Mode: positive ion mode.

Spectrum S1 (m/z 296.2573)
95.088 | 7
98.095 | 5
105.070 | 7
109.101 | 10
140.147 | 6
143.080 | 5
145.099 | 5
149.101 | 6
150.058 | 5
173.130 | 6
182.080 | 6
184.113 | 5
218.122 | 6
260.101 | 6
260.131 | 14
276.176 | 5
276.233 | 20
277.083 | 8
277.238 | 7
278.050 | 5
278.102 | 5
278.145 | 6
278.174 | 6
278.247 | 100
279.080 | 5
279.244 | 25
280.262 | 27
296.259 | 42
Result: Composition C18H34NO2+; not identified further. Observed at 197 s.
Peak assignments: 98.095 C6H12N+; 105.070 C8H9+; 109.101 C8H13+; 278.247 C18H32NO+ (H2O lost); 296.259 C18H34NO2+ (precursor)

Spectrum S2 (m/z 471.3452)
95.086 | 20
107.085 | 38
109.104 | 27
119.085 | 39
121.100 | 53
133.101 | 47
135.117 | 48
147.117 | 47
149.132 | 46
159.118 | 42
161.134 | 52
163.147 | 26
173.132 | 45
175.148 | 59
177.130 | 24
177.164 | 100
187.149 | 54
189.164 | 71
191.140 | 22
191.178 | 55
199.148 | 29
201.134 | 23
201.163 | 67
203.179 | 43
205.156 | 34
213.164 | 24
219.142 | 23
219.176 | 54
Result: Likely formula C30H46O4 ([M+H]+, ion C30H47O4+). Likely class: Prenol lipids. Observed at 348 s.
Ranked candidates: CC1(C)CCC2(C(=O)O)CCC3(C)C(=CCC4C5(C)CCC(=O)C(C)(CO)C5CCC43C)C2C1 as [M+H]+ (0.04); C=C(C)C1CCC2(C(=O)O)CCC3(C)C(CCC4C5(C)CCC(=O)C(C)(C)C5C(O)CC43C)C12 as [M+H]+ (0.04); Asiatic Acid, CC1CCC2(C(=O)O)CCC3(C)C(=CCC4C5(C)CC(O)C(O)C(C)(CO)C5CCC43C)C2C1C as [M+H-H2O]+ (0.03); not listed (0.89)
Peak assignments: 95.086 C7H11+; 107.085 C8H11+; 119.085 C9H11+; 121.100 C9H13+; 133.101 C10H13+; 135.117 C10H15+; 147.117 C11H15+; 149.132 C11H17+; 159.118 C12H15+; 161.134 C12H17+; 163.147 C12H19+; 173.132 C13H17+; 175.148 C13H19+; 177.164 C13H21+; 187.149 C14H19+; 189.164 C14H21+; 191.178 C14H23+; 199.148 C15H19+; 201.163 C15H21+; 203.179 C15H23+; 205.156 C14H21O+; 213.164 C16H21+; 219.176 C15H23O+

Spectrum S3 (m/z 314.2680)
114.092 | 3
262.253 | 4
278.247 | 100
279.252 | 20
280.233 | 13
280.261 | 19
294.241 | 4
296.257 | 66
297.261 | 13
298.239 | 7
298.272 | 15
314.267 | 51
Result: Likely formula C18H35NO3 ([M+H]+, ion C18H36NO3+). Observed at 199 s.
Peak assignments: 278.247 C18H32NO+ (2 H2O lost); 296.257 C18H34NO2+ (H2O lost); 298.239 C17H32NO3+ (CH4 lost); 314.267 C18H36NO3+ (precursor)

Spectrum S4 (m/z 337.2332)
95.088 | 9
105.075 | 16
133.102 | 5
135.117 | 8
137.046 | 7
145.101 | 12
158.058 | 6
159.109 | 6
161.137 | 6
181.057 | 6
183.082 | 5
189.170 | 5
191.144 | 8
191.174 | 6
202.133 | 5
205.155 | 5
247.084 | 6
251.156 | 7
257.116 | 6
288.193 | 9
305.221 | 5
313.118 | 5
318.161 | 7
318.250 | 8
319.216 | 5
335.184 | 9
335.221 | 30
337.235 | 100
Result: No annotation. Observed at 325 s.

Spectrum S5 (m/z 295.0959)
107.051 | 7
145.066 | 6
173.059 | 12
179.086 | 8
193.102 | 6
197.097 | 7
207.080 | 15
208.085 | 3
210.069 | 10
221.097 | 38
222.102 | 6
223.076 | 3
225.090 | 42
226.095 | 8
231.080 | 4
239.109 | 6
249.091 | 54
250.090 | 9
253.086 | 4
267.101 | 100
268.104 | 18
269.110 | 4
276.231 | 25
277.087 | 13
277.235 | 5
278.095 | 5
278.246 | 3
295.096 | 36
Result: Composition C18H15O4+; not identified further. Observed at 214 s.
Peak assignments: 107.051 C7H7O+; 145.066 C10H9O+; 173.059 C11H9O2+; 179.086 C14H11+; 193.102 C15H13+; 197.097 C14H13O+ (C4H2O3 lost); 207.080 C15H11O+ (C3H4O3 lost); 221.097 C16H13O+ (C2H2O3 lost); 225.090 C15H13O2+ (C3H2O2 lost); 239.109 C16H15O2+ (C2O2 lost); 249.091 C17H13O2+ (CH2O2 lost); 253.086 C16H13O3+ (C2H2O lost); 267.101 C17H15O3+ (CO lost); 277.087 C18H13O3+ (H2O lost); 295.096 C18H15O4+ (precursor)

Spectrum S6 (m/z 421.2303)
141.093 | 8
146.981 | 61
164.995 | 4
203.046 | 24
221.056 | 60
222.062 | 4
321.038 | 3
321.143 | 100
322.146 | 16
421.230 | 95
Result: Composition C18H39NaO7P+; not identified further. Likely class: Organic phosphoric acids and derivatives. Observed at 647 s.
Peak assignments: 146.981 C2H5NaO4P+; 321.143 C12H27NaO6P+; 421.230 C18H39NaO7P+ (precursor)

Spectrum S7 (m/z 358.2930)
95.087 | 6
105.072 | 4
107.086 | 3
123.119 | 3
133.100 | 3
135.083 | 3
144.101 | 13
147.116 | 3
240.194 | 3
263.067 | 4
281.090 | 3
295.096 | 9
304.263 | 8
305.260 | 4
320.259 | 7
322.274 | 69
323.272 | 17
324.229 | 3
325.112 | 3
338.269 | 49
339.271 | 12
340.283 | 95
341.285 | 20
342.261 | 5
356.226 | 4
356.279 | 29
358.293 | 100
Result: Composition C20H40NO4+; not identified further. Observed at 223 s.
Peak assignments: 95.087 C7H11+; 144.101 C7H14NO2+; 304.263 C20H34NO+ (3 H2O lost); 322.274 C20H36NO2+ (2 H2O lost); 340.283 C20H38NO3+ (H2O lost); 342.261 C19H36NO4+ (CH4 lost); 358.293 C20H40NO4+ (precursor)

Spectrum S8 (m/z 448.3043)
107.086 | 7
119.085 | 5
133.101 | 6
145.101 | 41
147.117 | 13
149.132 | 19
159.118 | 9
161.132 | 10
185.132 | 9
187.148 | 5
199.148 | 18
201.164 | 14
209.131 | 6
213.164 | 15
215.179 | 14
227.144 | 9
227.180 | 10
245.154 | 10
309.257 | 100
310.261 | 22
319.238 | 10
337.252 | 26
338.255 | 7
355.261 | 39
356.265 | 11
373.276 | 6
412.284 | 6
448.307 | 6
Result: Composition C26H42NO5+; not identified further. Likely class: Steroids and steroid derivatives. Observed at 291 s.
Peak assignments: 107.086 C8H11+; 119.085 C9H11+; 133.101 C10H13+; 145.101 C11H13+; 147.117 C11H15+; 149.132 C11H17+; 159.118 C12H15+; 161.132 C12H17+; 185.132 C14H17+; 187.148 C14H19+; 199.148 C15H19+; 201.164 C15H21+; 209.131 C16H17+; 213.164 C16H21+; 215.179 C16H23+; 227.144 C16H19O+; 227.180 C17H23+; 245.154 C16H21O2+; 309.257 C23H33+; 319.238 C24H31+; 337.252 C24H33O+; 355.261 C24H35O2+ (C2H7NO3 lost); 373.276 C24H37O3+ (C2H5NO2 lost); 412.284 C26H38NO3+ (2 H2O lost); 448.307 C26H42NO5+ (precursor)

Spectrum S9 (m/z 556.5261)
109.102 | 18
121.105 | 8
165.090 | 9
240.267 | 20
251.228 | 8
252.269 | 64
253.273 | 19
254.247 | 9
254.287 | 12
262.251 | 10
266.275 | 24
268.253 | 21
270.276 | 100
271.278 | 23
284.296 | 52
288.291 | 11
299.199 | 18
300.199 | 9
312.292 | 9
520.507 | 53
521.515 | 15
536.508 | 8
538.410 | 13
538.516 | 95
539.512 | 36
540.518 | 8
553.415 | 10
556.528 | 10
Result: Ion formula probably C34H70NO4+. Likely class: Sphingolipids. Observed at 536 s.
Peak assignments: 109.102 C8H13+; 165.090 C10H13O2+; 240.267 C16H34N+; 252.269 C17H34N+; 254.247 C16H32NO+; 254.287 C17H36N+; 262.251 C18H32N+; 270.276 C17H36NO+; 284.296 C18H38NO+; 288.291 C17H38NO2+; 312.292 C19H38NO2+; 520.507 C34H66NO2+ (2 H2O lost); 538.516 C34H68NO3+ (H2O lost); 556.528 C34H70NO4+ (precursor)

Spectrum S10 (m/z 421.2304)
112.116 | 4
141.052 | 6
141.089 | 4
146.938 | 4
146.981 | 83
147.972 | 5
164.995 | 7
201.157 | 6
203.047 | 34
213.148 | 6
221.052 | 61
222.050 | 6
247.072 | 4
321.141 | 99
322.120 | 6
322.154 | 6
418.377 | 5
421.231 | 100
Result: Likely formula C18H39O7P ([M+Na]+, ion C18H39NaO7P+). Likely class: Organic phosphoric acids and derivatives. Observed at 584 s.
Ranked candidates for C18H39O7P [M+Na]+: Tri(butoxyethyl)phosphate, CCCCOCCOP(=O)(OCCOCCCC)OCCOCCCC (0.17); not listed (0.83)
Peak assignments: 141.052 C5H10NaO3+; 146.981 C2H5NaO4P+; 213.148 C12H21O3+; 247.072 C8H17NaO5P+; 321.141 C12H27NaO6P+; 421.231 C18H39NaO7P+ (precursor)

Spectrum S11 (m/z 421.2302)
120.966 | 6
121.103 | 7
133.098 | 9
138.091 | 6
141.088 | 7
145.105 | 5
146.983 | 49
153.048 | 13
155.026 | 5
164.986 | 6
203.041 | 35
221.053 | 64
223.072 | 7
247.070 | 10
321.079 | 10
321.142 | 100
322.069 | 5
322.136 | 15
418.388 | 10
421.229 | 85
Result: Likely formula C18H39O7P ([M+Na]+, ion C18H39NaO7P+). Likely class: Organic phosphoric acids and derivatives. Observed at 554 s.
Ranked candidates for C18H39O7P [M+Na]+: Tri(butoxyethyl)phosphate, CCCCOCCOP(=O)(OCCOCCCC)OCCOCCCC (0.17); not listed (0.83)
Peak assignments: 121.103 C9H13+; 141.088 C6H14NaO2+; 247.070 C8H17NaO5P+; 321.142 C12H27NaO6P+; 421.229 C18H39NaO7P+ (precursor)

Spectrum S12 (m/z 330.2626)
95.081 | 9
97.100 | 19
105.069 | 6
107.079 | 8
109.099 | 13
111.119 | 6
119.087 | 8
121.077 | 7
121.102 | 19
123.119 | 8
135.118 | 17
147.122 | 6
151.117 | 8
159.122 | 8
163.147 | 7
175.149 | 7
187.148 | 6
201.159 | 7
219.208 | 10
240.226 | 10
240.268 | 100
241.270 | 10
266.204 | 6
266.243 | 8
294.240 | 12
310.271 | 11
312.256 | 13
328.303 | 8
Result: Composition C18H36NO4+; not identified further. Observed at 366 s.
Peak assignments: 97.100 C7H13+; 105.069 C8H9+; 109.099 C8H13+; 119.087 C9H11+; 121.102 C9H13+; 135.118 C10H15+; 163.147 C12H19+; 175.149 C13H19+; 240.268 C16H34N+ (C2H2O4 lost); 294.240 C18H32NO2+ (2 H2O lost); 312.256 C18H34NO3+ (H2O lost)

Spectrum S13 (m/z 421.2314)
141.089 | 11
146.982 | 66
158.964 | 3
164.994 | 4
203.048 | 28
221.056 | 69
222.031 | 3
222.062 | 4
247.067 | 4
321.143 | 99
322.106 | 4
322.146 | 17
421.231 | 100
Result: Likely formula C18H39O7P ([M+Na]+, ion C18H39NaO7P+). Likely class: Organic phosphoric acids and derivatives. Observed at 616 s.
Ranked candidates for C18H39O7P [M+Na]+: Tri(butoxyethyl)phosphate, CCCCOCCOP(=O)(OCCOCCCC)OCCOCCCC (0.17); not listed (0.83)
Peak assignments: 141.089 C6H14NaO2+; 146.982 C2H5NaO4P+; 321.143 C12H27NaO6P+; 421.231 C18H39NaO7P+ (precursor)

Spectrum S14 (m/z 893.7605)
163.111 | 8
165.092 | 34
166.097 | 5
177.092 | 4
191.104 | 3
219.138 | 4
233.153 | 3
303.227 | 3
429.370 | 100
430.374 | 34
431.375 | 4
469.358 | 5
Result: Composition C58H101O6+; not identified further. Observed at 533 s.
Peak assignments: 163.111 C11H15O+; 165.092 C10H13O2+; 219.138 C14H19O2+; 429.370 C29H49O2+

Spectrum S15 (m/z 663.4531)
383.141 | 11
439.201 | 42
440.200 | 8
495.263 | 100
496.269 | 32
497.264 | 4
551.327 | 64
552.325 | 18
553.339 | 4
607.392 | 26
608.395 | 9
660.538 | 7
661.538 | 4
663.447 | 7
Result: C42H63O4P, seen as [M+H]+. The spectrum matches Tris(2,4-di-tert-butylphenyl)phosphate, CC(C)(C)c1ccc(OP(=O)(Oc2ccc(C(C)(C)C)cc2C(C)(C)C)Oc2ccc(C(C)(C)C)cc2C(C)(C)C)c(C(C)(C)C)c1 (MSI level 2). Belongs to Organic acids and derivatives > Organic phosphoric acids and derivatives. Observed at 592 s.
Peak assignments: 383.141 C22H24O4P+; 439.201 C26H32O4P+; 495.263 C30H40O4P+; 551.327 C34H48O4P+; 553.339 C34H50O4P+; 607.392 C38H56O4P+ (C4H8 lost); 663.447 C42H64O4P+ (precursor)

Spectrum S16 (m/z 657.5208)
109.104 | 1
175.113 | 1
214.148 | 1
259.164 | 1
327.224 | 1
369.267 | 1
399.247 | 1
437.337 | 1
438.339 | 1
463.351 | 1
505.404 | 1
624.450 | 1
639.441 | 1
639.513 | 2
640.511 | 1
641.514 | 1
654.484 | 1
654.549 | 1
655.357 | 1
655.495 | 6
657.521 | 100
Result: Not annotated. Observed at 530 s.

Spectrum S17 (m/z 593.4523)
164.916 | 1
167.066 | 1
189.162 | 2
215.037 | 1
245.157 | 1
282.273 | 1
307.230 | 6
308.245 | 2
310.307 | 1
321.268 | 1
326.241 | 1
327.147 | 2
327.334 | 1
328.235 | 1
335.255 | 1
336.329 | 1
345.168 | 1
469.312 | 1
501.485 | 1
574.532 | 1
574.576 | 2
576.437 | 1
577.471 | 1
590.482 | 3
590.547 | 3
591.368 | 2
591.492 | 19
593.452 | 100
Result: Not annotated. Observed at 584 s.

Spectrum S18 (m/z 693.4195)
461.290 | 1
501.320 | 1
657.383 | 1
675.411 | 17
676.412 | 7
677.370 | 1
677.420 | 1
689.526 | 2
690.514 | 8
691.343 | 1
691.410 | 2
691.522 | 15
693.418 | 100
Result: Unassigned. Observed at 466 s.

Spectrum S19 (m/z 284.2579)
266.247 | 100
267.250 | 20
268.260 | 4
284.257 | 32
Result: Likely formula C17H33NO2 ([M+H]+, ion C17H34NO2+). Observed at 237 s.
Peak assignments: 266.247 C17H32NO+ (H2O lost); 284.257 C17H34NO2+ (precursor)

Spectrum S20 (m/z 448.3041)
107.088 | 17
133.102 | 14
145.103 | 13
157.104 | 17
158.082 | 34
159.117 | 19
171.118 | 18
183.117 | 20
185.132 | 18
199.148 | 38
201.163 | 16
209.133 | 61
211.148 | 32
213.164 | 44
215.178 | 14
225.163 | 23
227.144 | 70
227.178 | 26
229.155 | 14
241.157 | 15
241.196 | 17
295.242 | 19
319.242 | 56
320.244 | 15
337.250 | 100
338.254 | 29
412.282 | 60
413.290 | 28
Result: Composition C26H42NO5+; not identified further. Likely class: Steroids and steroid derivatives. Observed at 273 s.
Peak assignments: 133.102 C10H13+; 158.082 C7H12NO3+; 159.117 C12H15+; 171.118 C13H15+; 183.117 C14H15+; 185.132 C14H17+; 199.148 C15H19+; 201.163 C15H21+; 209.133 C16H17+; 211.148 C16H19+; 213.164 C16H21+; 215.178 C16H23+; 225.163 C17H21+; 227.144 C16H19O+; 227.178 C17H23+; 241.157 C17H21O+; 241.196 C18H25+; 295.242 C22H31+; 319.242 C24H31+; 337.250 C24H33O+; 412.282 C26H38NO3+ (2 H2O lost)

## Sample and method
Source given for the study: animalia
MS platform: maXis
Preparation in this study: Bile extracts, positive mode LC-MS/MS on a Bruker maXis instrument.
Sample metadata: method: positive mode LC-MS/MS, maXis; material: feces
Dataset: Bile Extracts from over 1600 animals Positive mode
Tags: Bile Acids, Animals, Bile Salts
